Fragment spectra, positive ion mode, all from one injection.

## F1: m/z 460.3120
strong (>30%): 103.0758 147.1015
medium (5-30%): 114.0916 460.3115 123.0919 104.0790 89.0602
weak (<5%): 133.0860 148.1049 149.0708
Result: Composition C20H46NO10+; not identified further. Estimated probability 0.98. RT 2.9 min.
Annotated peaks: 89.0602 C4H9O2+; 103.0758 C5H11O2+; 133.0860 C6H13O3+; 147.1015 C7H15O3+; 460.3115 C20H46NO10+ (precursor)

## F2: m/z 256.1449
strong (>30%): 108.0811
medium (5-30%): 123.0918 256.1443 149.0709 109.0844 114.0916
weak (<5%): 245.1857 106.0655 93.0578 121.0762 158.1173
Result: Ion C15H18N3O+, likely [M+H]+ of C15H17N3O; structure open. Class: Benzene and substituted derivatives. Estimated probability 0.99. RT 2.9 min.
Annotated peaks: 108.0811 C7H10N+; 114.0916 C6H12NO+; 123.0918 C7H11N2+; 149.0709 C8H9N2O+; 256.1443 C15H18N3O+ (precursor)

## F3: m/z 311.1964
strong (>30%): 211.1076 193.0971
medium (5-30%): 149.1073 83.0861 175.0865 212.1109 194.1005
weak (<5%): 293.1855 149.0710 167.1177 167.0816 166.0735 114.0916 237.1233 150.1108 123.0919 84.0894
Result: Ion C16H27N2O4+, likely [M+H]+ of C16H26N2O4; structure open. Class: Benzene and substituted derivatives. Estimated probability 0.98. RT 2.9 min.
Annotated peaks: 83.0861 C6H11+; 149.0710 C8H9N2O+; 149.1073 C9H13N2+; 193.0971 C10H13N2O2+; 211.1076 C10H15N2O3+; 293.1855 C16H25N2O3+ (loss of H2O)

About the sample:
Organism: Homo sapiens
MS platform: Q Exactive
Preparation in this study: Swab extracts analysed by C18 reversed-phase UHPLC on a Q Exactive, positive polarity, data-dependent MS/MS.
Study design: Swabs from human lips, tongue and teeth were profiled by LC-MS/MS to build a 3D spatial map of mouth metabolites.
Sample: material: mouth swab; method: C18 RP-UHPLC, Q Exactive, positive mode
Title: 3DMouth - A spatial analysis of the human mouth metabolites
Tags: Human, Swab, Mouth, Teeth
